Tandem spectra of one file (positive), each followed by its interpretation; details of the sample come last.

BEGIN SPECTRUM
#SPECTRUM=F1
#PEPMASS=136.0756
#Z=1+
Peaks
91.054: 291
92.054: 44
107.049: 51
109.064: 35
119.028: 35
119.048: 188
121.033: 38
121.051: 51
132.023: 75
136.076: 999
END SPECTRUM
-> Composition C8H10NO+; not identified further. Possibly formed in the source. Observed at 0.5 min.
Assigned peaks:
  136.076 = C8H10NO+ precursor
  119.048 = C8H7O+ loss of NH3
  109.064 = C7H9O+ loss of HCN
  107.049 = C7H7O+ loss of CH3N
  91.054 = C7H7+ loss of CH3NO

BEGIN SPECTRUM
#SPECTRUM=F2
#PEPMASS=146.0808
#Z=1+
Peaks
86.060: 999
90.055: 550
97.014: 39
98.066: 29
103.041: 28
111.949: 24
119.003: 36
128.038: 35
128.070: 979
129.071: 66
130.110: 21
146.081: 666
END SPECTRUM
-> Ion formula probably C6H12NO3+. Observed at 0.7 min.
Assigned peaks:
  146.081 = C6H12NO3+ precursor
  128.070 = C6H10NO2+ loss of H2O
  90.055 = C3H8NO2+ loss of C3H4O
  86.060 = C4H8NO+ loss of C2H4O2

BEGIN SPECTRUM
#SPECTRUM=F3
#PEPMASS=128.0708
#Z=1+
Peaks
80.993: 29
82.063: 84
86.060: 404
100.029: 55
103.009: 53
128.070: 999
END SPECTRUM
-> Ion C6H10NO2+, likely [M+H]+ of C6H9NO2; structure open. Observed at 0.7 min.
Assigned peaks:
  128.070 = C6H10NO2+ precursor
  86.060 = C4H8NO+ loss of C2H2O
Ranked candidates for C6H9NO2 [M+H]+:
  N-(2-oxocyclobutyl)acetamide, CC(=O)NC1CCC1=O: 26%
  none of these: 74%

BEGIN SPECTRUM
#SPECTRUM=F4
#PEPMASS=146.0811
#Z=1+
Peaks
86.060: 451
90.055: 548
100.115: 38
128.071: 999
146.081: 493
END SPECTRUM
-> Ion formula probably C6H12NO3+. Observed at 0.7 min.
Assigned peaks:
  146.081 = C6H12NO3+ precursor
  128.071 = C6H10NO2+ loss of H2O
  90.055 = C3H8NO2+ loss of C3H4O
  86.060 = C4H8NO+ loss of C2H4O2

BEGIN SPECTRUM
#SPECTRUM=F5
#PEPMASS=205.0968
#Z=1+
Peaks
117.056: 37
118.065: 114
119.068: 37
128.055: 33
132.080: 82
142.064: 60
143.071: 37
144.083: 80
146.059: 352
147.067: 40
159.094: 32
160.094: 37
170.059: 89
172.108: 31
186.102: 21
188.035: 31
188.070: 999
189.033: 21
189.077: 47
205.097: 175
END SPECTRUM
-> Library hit: Tryptophan; C11H12N2O2; [M+H]+; NC(Cc1c[nH]c2ccccc12)C(=O)O. Could also be O=C(O)CNCc1c[nH]c2ccccc12. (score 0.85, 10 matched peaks). Observed at 2.1 min.
Assigned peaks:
  205.097 = C11H13N2O2+ precursor
  188.070 = C11H10NO2+ loss of NH3
  170.059 = C11H8NO+ loss of H2O + NH3
  146.059 = C9H8NO+ loss of C2H5NO
  142.064 = C10H8N+ loss of CH5NO2
  132.080 = C9H10N+ loss of C2H3NO2
  118.065 = C8H8N+ loss of C3H5NO2

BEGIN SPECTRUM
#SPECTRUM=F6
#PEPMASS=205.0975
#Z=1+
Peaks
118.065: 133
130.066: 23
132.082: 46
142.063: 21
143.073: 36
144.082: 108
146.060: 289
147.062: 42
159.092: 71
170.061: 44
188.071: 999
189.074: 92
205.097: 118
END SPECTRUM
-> [M+H]+, C11H12N2O2, NC(Cc1c[nH]c2ccccc12)C(=O)O, Tryptophan [level 2] The isomer O=C(O)CNCc1c[nH]c2ccccc12 fits about as well. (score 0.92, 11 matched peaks). Observed at 2.1 min.
Assigned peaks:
  205.097 = C11H13N2O2+ precursor
  188.071 = C11H10NO2+ loss of NH3
  159.092 = C10H11N2+ loss of CH2O2
  146.060 = C9H8NO+ loss of C2H5NO
  118.065 = C8H8N+ loss of C3H5NO2

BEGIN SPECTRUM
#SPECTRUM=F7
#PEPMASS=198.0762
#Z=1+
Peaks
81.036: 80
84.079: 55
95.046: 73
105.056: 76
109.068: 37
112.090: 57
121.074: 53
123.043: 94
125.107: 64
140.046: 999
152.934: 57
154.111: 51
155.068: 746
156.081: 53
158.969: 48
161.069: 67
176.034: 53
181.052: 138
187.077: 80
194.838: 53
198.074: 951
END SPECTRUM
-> Composition C9H12NO4+; not identified further. Observed at 2.2 min.
Assigned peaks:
  198.074 = C9H12NO4+ precursor
  140.046 = C7H8O3+•
  123.043 = C7H7O2+ loss of C2H5NO2

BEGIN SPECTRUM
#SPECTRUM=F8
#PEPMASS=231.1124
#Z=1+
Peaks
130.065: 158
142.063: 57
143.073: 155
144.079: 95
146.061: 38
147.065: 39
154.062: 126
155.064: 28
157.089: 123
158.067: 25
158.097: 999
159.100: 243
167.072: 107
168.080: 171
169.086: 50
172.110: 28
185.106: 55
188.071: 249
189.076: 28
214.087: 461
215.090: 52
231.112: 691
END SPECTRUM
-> Level 3: C13H14N2O2 | [M+H]+ | Tetrahydroharman-3-carboxylic acid or isomer | CC1NC(C(=O)O)Cc2c1[nH]c1ccccc21. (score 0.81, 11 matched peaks). Observed at 2.5 min.
Assigned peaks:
  231.112 = C13H15N2O2+ precursor
  214.087 = C13H12NO2+ loss of NH3
  188.071 = C11H10NO2+ loss of C2H5N
  168.080 = C12H10N+ loss of CH5NO2
  158.097 = C11H12N+ loss of C2H3NO2
  157.089 = C11H11N+•
  143.073 = C10H9N+•
  130.065 = C9H8N+

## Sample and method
Sample origin: Homo sapiens
Acquired on: maXis
Preparation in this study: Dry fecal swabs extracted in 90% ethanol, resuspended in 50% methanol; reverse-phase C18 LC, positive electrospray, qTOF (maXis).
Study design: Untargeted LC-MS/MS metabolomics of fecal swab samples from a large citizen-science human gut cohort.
Material: feces
Extract: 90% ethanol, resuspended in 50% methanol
Clinical group: unhealthy (not otherwise specified)
Title: AmericanGut3K dataset
